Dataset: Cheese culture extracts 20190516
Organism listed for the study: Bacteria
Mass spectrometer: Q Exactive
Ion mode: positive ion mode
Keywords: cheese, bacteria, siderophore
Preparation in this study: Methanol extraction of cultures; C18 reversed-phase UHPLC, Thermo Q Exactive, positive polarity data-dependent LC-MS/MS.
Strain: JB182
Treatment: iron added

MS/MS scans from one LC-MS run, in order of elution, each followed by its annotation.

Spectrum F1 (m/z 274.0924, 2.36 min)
strong (>30%): 121.029 [C7H5O2+] 167.034 [C8H7O4+] 197.045 [C9H9O5+ (loss of C2H7NO2)]
medium (5-30%): 60.045 [C2H6NO+] 84.045 [C4H6NO+] 84.081 103.039 [C4H7O3+] 110.060 [C6H8NO+] 120.045 [C7H6NO+] 122.060 [C7H8NO+] 123.044 [C7H7O2+] 130.050 [C5H8NO3+] 136.039 [C7H6NO2+] 138.055 [C7H8NO2+] 150.055 [C8H8NO2+] 151.039 [C8H7O3+] 154.050 [C7H8NO3+] 166.050 [C8H8NO3+] 172.061 [C7H10NO4+] 178.050 [C9H8NO3+ (loss of C2H8O4)] 179.034 [C9H7O4+ (loss of C2H9NO3)] 182.045 [C8H8NO4+ (loss of C3H8O3)] 184.061 [C8H10NO4+ (loss of C3H6O3)] 196.061 [C9H10NO4+ (loss of C2H6O3)] 214.071 [C9H12NO5+ (loss of C2H4O2)] 215.055 [C9H11O6+ (loss of C2H5NO)] 232.082 [C9H14NO6+ (loss of C2H2O)] 274.093 [precursor]
What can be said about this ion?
[M+H-2H2O]+, C11H19NO9, CC(O)=NC1C(O)CC(O)(C(=O)O)OC1C(O)C(O)CO, N-acetylneuraminate [level 2]. Class: Organic oxygen compounds / Organooxygen compounds.

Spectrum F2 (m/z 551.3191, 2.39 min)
strong (>30%): 70.066 [C4H8N+] 86.097 [C5H12N+] 208.108 [C10H14N3O2+] 213.124 [C10H17N2O3+]
medium (5-30%): 84.045 [C4H6NO+] 84.081 [C5H10N+] 116.071 [C5H10NO2+] 129.102 [C6H13N2O+] 180.113 [C9H14N3O+] 181.098 [C9H13N2O2+] 209.093 [C10H13N2O3+] 211.145 [C11H19N2O2+] 226.119 [C10H16N3O3+] 276.171 [C15H22N3O2+] 322.177 [C16H24N3O4+] 326.208 [C16H28N3O4+] 339.203 [C16H27N4O4+] 533.308 [C26H41N6O6+ (loss of H2O)]
weak (<5%): 72.081 83.060 102.055 120.066 130.050 [C5H8NO3+] 138.055 183.150 [C10H19N2O+] 207.100 321.192 [C16H25N4O3+] 551.322 [precursor]
What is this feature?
C26H43N6O7+; most likely C26H42N6O7 as [M+H]+. No structure assigned. Class: Polypeptides. (p = 0.99).
Chance of each structure for C26H42N6O7 [M+H]+: 8% CC(C)CC(NC(=O)C1CCCN1C(=O)C(N)CCC(N)=O)C(=O)N1CCCC1C(=O)N1CCCC1C(=O)O (in silico); 3% CCC(C)C(NC(=O)C(CCC(N)=O)NC(=O)C1CCCN1)C(=O)N1CCCC1C(=O)N1CCCC1C(=O)O (in silico); 3% CCC(C)C(NC(=O)C1CCCN1C(=O)C(N)CCC(N)=O)C(=O)N1CCCC1C(=O)N1CCCC1C(=O)O (in silico); 86% not listed

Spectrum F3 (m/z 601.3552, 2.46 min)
strong (>30%): 84.081 [C5H10N+] 100.039 [C4H6NO2+] 102.091 [C5H12NO+] 201.124 [C9H17N2O3+] 401.239 [C18H33N4O6+]
medium (5-30%): 70.065 [C4H8N+] 72.081 84.045 [C4H6NO+] 85.089 86.097 [C5H12N+] 102.055 112.039 [C5H6NO2+] 112.076 [C6H10NO+] 120.081 [C8H10N+] 122.097 [C8H12N+] 129.102 130.050 [C5H8NO3+] 137.108 [C8H13N2+] 138.091 [C8H12NO+] 154.086 [C8H12NO2+] 165.103 [C9H13N2O+] 166.087 [C9H12NO2+] 168.102 [C9H14NO2+] 183.113 [C9H15N2O2+] 187.108 230.114 283.129 [C13H19N2O5+] 601.356 [precursor]
Identity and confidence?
[M+H]+ of deferrioxamine E (C27H48N6O9); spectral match. C1CCCNC(=O)CCC(=O)N(O)CCCCCNC(=O)CCC(=O)N(O)CCCCCNC(=O)CCC(=O)N(O)C1. Belongs to Macrolactams.

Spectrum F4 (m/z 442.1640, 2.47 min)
strong (>30%): 70.066 [C4H8N+] 104.053 [C4H10NS+] 133.032 [C5H9O2S+] 136.076 [C8H10NO+] 150.059 [C5H12NO2S+] 168.066 [C8H10NO3+] 182.081 [C9H12NO3+] 216.069 [C9H14NO3S+] 247.108 [C13H15N2O3+] 424.154 [C19H26N3O6S+ (loss of H2O)]
medium (5-30%): 56.050 [C3H6N+] 61.011 [C2H5S+] 72.081 [C4H10N+] 84.045 [C4H6NO+] 84.081 [C5H10N+] 86.060 [C4H8NO+] 86.097 [C5H12N+] 102.055 [C4H8NO2+] 122.060 [C7H8NO+] 129.102 [C6H13N2O+] 131.017 [C5H7O2S+] 165.055 [C9H9O3+] 170.064 [C8H12NOS+] 202.087 [C12H12NO2+] 215.085 230.114 [C9H16N3O4+] 248.092 [C13H14NO4+] 293.114 [C14H17N2O5+]
Identity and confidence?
C19H28N3O7S+; most likely C19H27N3O7S as [M+H]+. No structure assigned. Class: Carboxylic acids and derivatives. (p = 0.99).
Chance of each structure for C19H27N3O7S [M+H]+: 20% CSCCC(NC(=O)CCC(N)C(=O)NC(Cc1ccc(O)cc1)C(=O)O)C(=O)O (in silico); 80% not listed

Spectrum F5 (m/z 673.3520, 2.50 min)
strong (>30%): 86.097 [C5H12N+] 157.134 [C8H17N2O+]
medium (5-30%): 70.066 [C4H8N+] 84.045 [C4H6NO+] 87.055 [C3H7N2O+] 88.039 [C3H6NO2+] 101.071 [C4H9N2O+] 130.050 [C5H8NO3+] 133.061 [C4H9N2O3+] 147.077 [C5H11N2O3+] 185.129 [C9H17N2O2+] 201.124 [C9H17N2O3+] 226.082 [C9H12N3O4+] 227.067 [C9H11N2O5+] 229.119 [C10H17N2O4+] 244.093 [C9H14N3O5+] 261.119 [C9H17N4O5+] 376.147 [C13H22N5O8+] 489.230 [C19H33N6O9+]
weak (<5%): 141.066 150.058 185.056 [C7H9N2O4+] 199.181 [C11H23N2O+] 202.082 [C7H12N3O4+] 230.078 [C8H12N3O5+] 341.109 343.160 359.120 [C13H19N4O8+]
What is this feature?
C28H49N8O11+; most likely C28H48N8O11 as [M+H]+. No structure assigned. Class: Carboxylic acids and derivatives. (p = 0.99)

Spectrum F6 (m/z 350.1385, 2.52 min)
strong (>30%): 84.045 [C4H6NO+] 104.053 [C4H10NS+] 130.050 [C5H8NO3+] 133.032 [C5H9O2S+] 150.059 [C5H12NO2S+] 172.061 [C7H10NO4+] 216.069 [C9H14NO3S+] 350.138 [precursor]
medium (5-30%): 56.050 [C3H6N+] 89.071 [C3H9N2O+] 96.045 [C5H6NO+] 102.055 [C4H8NO2+] 122.060 [C7H8NO+] 131.016 [C5H7O2S+] 138.055 [C7H8NO2+] 144.066 [C6H10NO3+] 155.082 [C7H11N2O2+] 168.066 [C8H10NO3+] 170.064 [C8H12NOS+] 173.092 [C7H13N2O3+] 183.077 [C8H11N2O3+] 184.061 [C8H10NO4+] 201.087 [C8H13N2O4+] 219.098 [C8H15N2O5+] 256.129 [C11H18N3O4+ (loss of C2H6O2S)] 261.091 [C10H17N2O4S+ (loss of C3H7NO2)] 279.101 [C10H19N2O5S+ (loss of C3H5NO)] 303.102 [C12H19N2O5S+ (loss of CH5NO)]
What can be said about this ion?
C13H24N3O6S+; most likely C13H23N3O6S as [M+H]+. No structure assigned. Class: Carboxylic acids and derivatives. (p = 0.98).
Chance of each structure for C13H23N3O6S [M+H]+: 22% CSCCC(NC(=O)CCC(NC(=O)C(C)N)C(=O)O)C(=O)O (in silico); 78% not listed

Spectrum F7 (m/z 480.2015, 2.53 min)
strong (>30%): 150.059 [C5H12NO2S+] 216.069 [C9H14NO3S+] 350.138 [C13H24N3O6S+]
medium (5-30%): 56.050 [C3H6N+] 70.065 [C4H8N+] 84.045 [C4H6NO+] 86.097 [C5H12N+] 89.071 [C3H9N2O+] 102.055 [C4H8NO2+] 104.053 [C4H10NS+] 130.050 [C5H8NO3+] 133.032 [C5H9O2S+] 138.055 [C7H8NO2+] 142.086 [C7H12NO2+] 168.066 [C8H10NO3+] 170.063 [C8H12NOS+] 172.061 [C7H10NO4+] 184.061 [C8H10NO4+] 184.097 [C9H14NO3+] 201.087 [C8H13N2O4+] 202.107 [C9H16NO4+] 219.098 [C8H15N2O5+] 256.130 [C11H18N3O4+] 261.091 262.074 [C10H16NO5S+] 279.101 [C10H19N2O5S+] 303.102 [C12H19N2O5S+] 462.191 [C19H32N3O8S+ (loss of H2O)]
Which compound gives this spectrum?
C19H34N3O9S+; most likely C19H33N3O9S as [M+H]+. No structure assigned. Class: Peptidomimetics. (p = 0.98).
Chance of each structure for C19H33N3O9S [M+H]+: 21% CSCCC(NC(=O)CCC(NC(=O)CCNC(=O)C(O)C(C)(C)CO)C(=O)O)C(=O)O (in silico); 79% not listed

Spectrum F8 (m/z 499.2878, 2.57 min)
strong (>30%): 70.066 [C4H8N+] 86.097 [C5H12N+] 173.092 [C7H13N2O3+] 228.135 [C10H18N3O3+]
medium (5-30%): 72.081 [C4H10N+] 183.113 [C9H15N2O2+] 200.139 [C9H18N3O2+] 211.108 [C10H15N2O3+] 272.161 [C12H22N3O4+] 327.203 [C15H27N4O4+]
weak (<5%): 282.181
Annotation?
C22H39N6O7+; most likely C22H38N6O7 as [M+H]+. No structure assigned. Class: Polypeptides. (p = 0.96)

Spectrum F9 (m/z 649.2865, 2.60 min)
strong (>30%): 86.097 [C5H12N+] 102.055 [C4H8NO2+] 148.060 [C5H10NO4+] 167.082 [C8H11N2O2+] 184.108 [C8H14N3O2+] 214.101 [C9H16N3OS+]
medium (5-30%): 56.050 [C3H6N+] 70.065 [C4H8N+] 72.081 [C4H10N+] 83.061 [C4H7N2+] 84.045 [C4H6NO+] 101.071 [C4H9N2O+] 104.053 [C4H10NS+] 130.050 [C5H8NO3+] 166.098 [C8H12N3O+] 197.128 [C10H17N2O2+] 215.085 215.139 [C10H19N2O3+] 232.112 242.096 243.080 243.134 [C11H19N2O4+] 260.106 261.090 [C10H17N2O4S+] 261.145 [C11H21N2O5+] 371.139 [C15H23N4O5S+] 372.123 [C15H22N3O6S+] 389.149
Which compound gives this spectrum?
C26H45N6O11S+; most likely C26H44N6O11S as [M+H]+. No structure assigned. (p = 0.97).
Chance of each structure for C26H44N6O11S [M+H]+: 16% CSCCC(NC(=O)C(N)CCC(N)=O)C(=O)NC(CCC(=O)O)C(=O)NC(CC(C)C)C(=O)NC(CCC(=O)O)C(=O)O (in silico); 84% not listed

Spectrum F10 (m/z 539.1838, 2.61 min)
strong (>30%): 56.050 [C3H6N+] 84.045 [C4H6NO+] 104.053 [C4H10NS+] 133.032 [C5H9O2S+] 150.058 [C5H12NO2S+] 168.066 [C8H10NO3+] 216.069 [C9H14NO3S+] 296.124
medium (5-30%): 70.065 [C4H8N+] 72.081 [C4H10N+] 86.060 [C4H8NO+] 86.097 [C5H12N+] 102.055 [C4H8NO2+] 122.060 [C7H8NO+] 130.050 [C5H8NO3+] 131.016 [C5H7O2S+] 167.082 [C8H11N2O2+] 170.064 [C8H12NOS+] 215.085 223.072 [C10H11N2O4+] 241.082 [C10H13N2O5+] 261.091 278.114 [C13H16N3O4+] 279.100 372.123 [C15H22N3O6S+] 390.133 [C15H24N3O7S+] 521.174 [C20H33N4O8S2+ (loss of H2O)] 539.184 [precursor]
Annotation?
C20H35N4O9S2+; most likely C20H34N4O9S2 as [M+H]+. No structure assigned. Class: Carboxylic acids and derivatives. (p = 0.97).
Chance of each structure for C20H34N4O9S2 [M+H]+: 20% CSCCC(NC(=O)CCC(N)C(=O)NC(CCC(=O)NC(CCSC)C(=O)O)C(=O)O)C(=O)O (in silico); 80% not listed

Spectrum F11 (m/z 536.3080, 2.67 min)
strong (>30%): 70.066 [C4H8N+] 84.081 [C5H10N+] 86.097 [C5H12N+] 129.102 [C6H13N2O+]
medium (5-30%): 72.081 [C4H10N+] 84.045 [C4H6NO+] 102.055 [C4H8NO2+] 110.071 [C5H8N3+] 120.081 [C8H10N+] 127.087 [C6H11N2O+] 155.082 [C7H11N2O2+] 203.102 [C8H15N2O4+] 215.139 [C10H19N2O3+] 240.135 [C11H18N3O3+] 294.181 [C15H24N3O3+] 536.309 [precursor]
weak (<5%): 56.050 101.108 104.053 130.050 147.113 [C6H15N2O2+] 222.124 242.114 243.135 [C11H19N2O4+] 258.146 260.125 [C10H18N3O5+] 277.154 [C15H21N2O3+] 423.225
Identity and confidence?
C26H42N5O7+; most likely C26H41N5O7 as [M+H]+. No structure assigned. (p = 0.92).
Chance of each structure for C26H41N5O7 [M+H]+: 20% CCC(C)C(N)C(=O)NC(CCC(=O)O)C(=O)NC(CCCCN)C(=O)NC(Cc1ccccc1)C(=O)O (in silico); 80% not listed

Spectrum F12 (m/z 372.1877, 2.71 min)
strong (>30%): 84.081 [C5H10N+]
medium (5-30%): 101.107 [C5H13N2+] 129.102 [C6H13N2O+] 198.124 [C9H16N3O2+] 240.134 [C11H18N3O3+] 257.161 [C11H21N4O3+] 309.156 [C14H21N4O4+ (loss of CH5NO2)] 327.167 [C14H23N4O5+ (loss of CH3NO)] 337.151 [C15H21N4O5+ (loss of H2O + NH3)] 354.177 [C15H24N5O5+ (loss of H2O)] 355.162 [C15H23N4O6+ (loss of NH3)] 372.188 [precursor]
weak (<5%): 84.045 86.097 102.055 111.092 112.076 139.087 163.087 180.113 181.097 [C9H13N2O2+] 205.097 222.124 [C11H16N3O2+] 223.108 258.145 264.134 268.129 292.129 [C14H18N3O4+ (loss of CH8N2O2)]
What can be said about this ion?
The ion is C15H26N5O6+. (p = 0.98)

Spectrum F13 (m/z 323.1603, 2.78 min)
strong (>30%): 84.081 [C5H10N+] 218.118 [C13H16NO2+]
medium (5-30%): 107.049 [C7H7O+] 120.081 [C8H10N+] 126.091 [C7H12NO+] 129.102 [C6H13N2O+] 130.086 [C6H12NO2+] 147.113 [C6H15N2O2+] 171.113 [C8H15N2O2+] 189.123 [C8H17N2O3+] 305.150 [C16H21N2O4+ (loss of H2O)] 323.161 [precursor]
weak (<5%): 153.102 164.082 281.150
Annotation?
C16H23N2O5+; most likely C16H22N2O5 as [M+H]+. No structure assigned. Class: Carboxylic acids and derivatives. (p = 1.00).
Chance of each structure for C16H22N2O5 [M+H]+: 15% CC(=O)NC(CCCCNC(=O)Cc1ccc(O)cc1)C(=O)O (in silico); 85% not listed

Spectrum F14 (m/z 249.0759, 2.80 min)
strong (>30%): 203.070 [C12H11O3+ (loss of CH2O2)]
medium (5-30%): 72.081 127.021 145.065 [C10H9O+] 155.016 183.011 203.020 231.065 [C13H11O4+ (loss of H2O)]
weak (<5%): 74.990 99.026 150.058 175.025 231.015
What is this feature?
The ion is C13H13O5+. (p = 0.91).
Chance of each structure for C13H12O5 [M+H]+: 21% 2-(7-hydroxy-4,6-dimethyl-2-oxochromen-3-yl)acetic acid, Cc1cc2c(C)c(CC(=O)O)c(=O)oc2cc1O; 7% COc1ccc2c(C)c(CC(=O)O)c(=O)oc2c1; 6% Cc1c(CC(=O)O)c(=O)oc2c(C)c(O)ccc12; 66% not listed

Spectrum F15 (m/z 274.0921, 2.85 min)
strong (>30%): 121.029 [C7H5O2+] 167.034 [C8H7O4+] 197.045 [C9H9O5+ (loss of C2H7NO2)]
medium (5-30%): 60.045 [C2H6NO+] 95.049 [C6H7O+] 96.044 [C5H6NO+] 103.039 [C4H7O3+] 110.060 [C6H8NO+] 112.039 [C5H6NO2+] 120.044 [C7H6NO+] 122.060 [C7H8NO+] 123.044 [C7H7O2+] 136.039 [C7H6NO2+] 138.055 [C7H8NO2+] 150.055 [C8H8NO2+] 151.039 [C8H7O3+] 154.050 [C7H8NO3+] 166.050 [C8H8NO3+] 168.066 [C8H10NO3+] 172.061 [C7H10NO4+] 178.050 [C9H8NO3+ (loss of C2H8O4)] 179.034 [C9H7O4+ (loss of C2H9NO3)] 184.061 [C8H10NO4+ (loss of C3H6O3)] 196.060 [C9H10NO4+ (loss of C2H6O3)] 214.071 [C9H12NO5+ (loss of C2H4O2)] 215.055 [C9H11O6+ (loss of C2H5NO)] 232.082 [C9H14NO6+ (loss of C2H2O)] 274.092 [precursor]
Annotation?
The ion is C11H16NO7+. Class: Organooxygen compounds. (p = 1.00)

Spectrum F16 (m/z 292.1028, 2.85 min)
strong (>30%): 121.029 [C7H5O2+] 167.034 [C8H7O4+] 197.045 [C9H9O5+ (loss of C2H9NO3)] 274.092 [C11H16NO7+ (loss of H2O)]
medium (5-30%): 60.045 [C2H6NO+] 84.045 [C4H6NO+] 85.029 [C4H5O2+] 103.039 [C4H7O3+] 110.060 [C6H8NO+] 112.039 [C5H6NO2+] 120.044 [C7H6NO+] 123.044 [C7H7O2+] 126.055 [C6H8NO2+] 138.055 [C7H8NO2+] 150.055 [C8H8NO2+] 151.039 [C8H7O3+] 154.050 [C7H8NO3+] 166.050 [C8H8NO3+] 172.061 [C7H10NO4+] 178.050 [C9H8NO3+] 179.034 [C9H7O4+] 188.071 196.061 [C9H10NO4+ (loss of C2H8O4)] 214.071 [C9H12NO5+ (loss of C2H6O3)] 215.055 232.082 [C9H14NO6+ (loss of C2H4O2)] 256.082 292.103 [precursor]
What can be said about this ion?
N-acetylneuraminate, C11H19NO9, [M+H-H2O]+, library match (level 2). SMILES CC(O)=NC1C(O)CC(O)(C(=O)O)OC1C(O)C(O)CO. (Organic oxygen compounds / Organooxygen compounds)

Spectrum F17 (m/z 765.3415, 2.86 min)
strong (>30%): 86.097 [C5H12N+] 133.061 [C4H9N2O3+] 216.098 [C8H14N3O4+] 244.093 [C9H14N3O5+]
medium (5-30%): 70.029 [C3H4NO+] 70.066 [C4H8N+] 84.045 [C4H6NO+] 87.055 [C3H7N2O+] 102.055 [C4H8NO2+] 120.081 [C8H10N+] 129.066 [C5H9N2O2+] 147.076 [C5H11N2O3+] 157.061 [C6H9N2O3+] 171.076 [C7H11N2O3+] 181.061 [C8H9N2O3+] 185.056 [C7H9N2O4+] 198.088 [C8H12N3O3+] 199.071 [C8H11N2O4+] 226.082 [C9H12N3O4+] 227.066 [C9H11N2O5+] 276.134 [C14H18N3O3+] 277.118 [C14H17N2O4+] 357.177 [C15H25N4O6+] 392.145 409.172
weak (<5%): 166.086 [C9H12NO2+] 231.113 [C13H15N2O2+] 252.134 [C12H18N3O3+]
Identity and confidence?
C33H49N8O13+; most likely C33H48N8O13 as [M+H]+. No structure assigned. Class: Polypeptides. (p = 0.98).
Chance of each structure for C33H48N8O13 [M+H]+: 16% CCC(C)C(NC(=O)C(CCC(N)=O)NC(=O)C(N)CC(=O)O)C(=O)NC(CC(=O)O)C(=O)NC(CCC(N)=O)C(=O)NC(Cc1ccccc1)C(=O)O (in silico); 84% not listed

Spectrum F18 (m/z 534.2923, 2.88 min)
strong (>30%): 70.065 [C4H8N+] 86.097 [C5H12N+] 213.124 [C10H17N2O3+]
medium (5-30%): 116.071 [C5H10NO2+] 211.144 [C11H19N2O2+] 326.207 [C16H28N3O4+]
weak (<5%): 72.081 84.045 84.081 130.050 183.149 [C10H19N2O+] 188.071 205.097 217.082 [C8H13N2O5+] 292.129
What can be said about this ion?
C26H40N5O7+; most likely C26H39N5O7 as [M+H]+. No structure assigned. (p = 0.94)

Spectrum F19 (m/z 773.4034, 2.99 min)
strong (>30%): 72.081 [C4H10N+] 86.097 [C5H12N+] 129.066 [C5H9N2O2+] 133.061 [C4H9N2O3+] 244.093 [C9H14N3O5+]
medium (5-30%): 70.029 [C3H4NO+] 83.061 [C4H7N2+] 84.045 [C4H6NO+] 101.071 [C4H9N2O+] 129.102 [C6H13N2O+] 132.102 [C6H14NO2+] 147.076 [C5H11N2O3+] 157.097 [C7H13N2O2+] 171.113 [C8H15N2O2+] 197.129 [C10H17N2O2+] 198.087 [C8H12N3O3+] 216.098 [C8H14N3O4+] 225.160 [C12H21N2O2+] 226.082 [C9H12N3O4+] 232.130 240.098 [C10H14N3O4+] 241.082 [C10H13N2O5+] 243.134 [C11H19N2O4+] 258.108 [C10H16N3O5+] 261.145 [C11H21N2O5+] 356.110 371.194 373.136
Best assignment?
C33H57N8O13+; most likely C33H56N8O13 as [M+H]+. No structure assigned. (p = 0.92)

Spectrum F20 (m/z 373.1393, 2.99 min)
strong (>30%): 164.107 [C10H14NO+] 373.140 [precursor]
medium (5-30%): 136.112 [C9H14N+] 172.076 [C11H10NO+] 190.086 [C11H12NO2+] 192.102 [C11H14NO2+] 236.092 [C12H14NO4+] 355.129 [C19H19N2O5+ (loss of H2O)]
weak (<5%): 70.065 84.081 [C5H10N+] 86.097 [C5H12N+] 108.081 120.044 [C7H6NO+] 120.081 122.060 [C7H8NO+] 122.097 136.076 146.097 150.091 162.091 163.075 170.063 207.066 [C11H11O4+] 218.081 293.128 311.140 320.092 [C19H14NO4+ (loss of 2 H2O + NH3)] 356.112
What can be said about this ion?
C19H21N2O6+; most likely C19H20N2O6 as [M+H]+. No structure assigned. (p = 0.80).
Chance of each structure for C19H20N2O6 [M+H]+: 7% CC(=O)c1c(C)[nH]c(C(=O)C(C)OC(=O)c2ccc(C)c([N+](=O)[O-])c2)c1C; 6% CC(=O)c1c(C)[nH]c(C(=O)C(C)OC(=O)c2c(C)cccc2[N+](=O)[O-])c1C; 5% CC(=O)c1c(C)[nH]c(C(=O)C(C)OC(=O)c2ccc([N+](=O)[O-])c(C)c2)c1C; 5% CC(=O)c1c(C)[nH]c(C(=O)C(C)OC(=O)c2cccc([N+](=O)[O-])c2C)c1C; 77% not listed

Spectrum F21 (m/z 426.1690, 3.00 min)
strong (>30%): 86.097 [C5H12N+] 104.053 [C4H10NS+] 120.081 [C8H10N+] 133.032 [C5H9O2S+] 150.058 [C5H12NO2S+] 166.086 [C9H12NO2+] 168.066 [C8H10NO3+] 216.069 [C9H14NO3S+] 231.113 [C13H15N2O2+] 408.159 [C19H26N3O5S+ (loss of H2O)]
medium (5-30%): 56.050 [C3H6N+] 61.011 [C2H5S+] 70.065 [C4H8N+] 72.081 [C4H10N+] 84.045 [C4H6NO+] 84.081 [C5H10N+] 86.060 [C4H8NO+] 102.055 [C4H8NO2+] 122.060 [C7H8NO+] 129.102 [C6H13N2O+] 131.016 [C5H7O2S+] 170.064 [C8H12NOS+] 186.091 [C12H12NO+] 215.085 215.139 [C10H19N2O3+] 232.097 [C13H14NO3+] 277.118 [C14H17N2O4+] 426.167 [precursor]
What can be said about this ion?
C19H28N3O6S+; most likely C19H27N3O6S as [M+H]+. No structure assigned. Class: Carboxylic acids and derivatives. (p = 0.96).
Chance of each structure for C19H27N3O6S [M+H]+: 21% CSCCC(NC(=O)CCC(N)C(=O)NC(Cc1ccccc1)C(=O)O)C(=O)O (in silico); 79% not listed

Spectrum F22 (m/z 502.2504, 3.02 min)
strong (>30%): 70.066 [C4H8N+] 183.149 [C10H19N2O+]
medium (5-30%): 86.097 [C5H12N+] 148.061 [C5H10NO4+] 211.144 [C11H19N2O2+] 235.093 [C8H15N2O6+] 268.166 [C13H22N3O3+] 502.251 [precursor]
weak (<5%): 72.081 84.045 84.081 102.055 129.102 130.050 145.061 171.113 217.082 258.145 274.104 [C10H16N3O6+] 292.114 [C10H18N3O7+] 355.198 405.199 415.183
Annotation?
C21H36N5O9+; most likely C21H35N5O9 as [M+H]+. No structure assigned. Class: Polypeptides. (p = 1.00).
Chance of each structure for C21H35N5O9 [M+H]+: 7% CCC(C)C(NC(=O)C1CCCN1)C(=O)NCC(=O)NC(CO)C(=O)NC(CCC(=O)O)C(=O)O (in silico); 3% CC(C)CC(NC(=O)C1CCCN1)C(=O)NCC(=O)NC(CO)C(=O)NC(CCC(=O)O)C(=O)O (in silico); 90% not listed
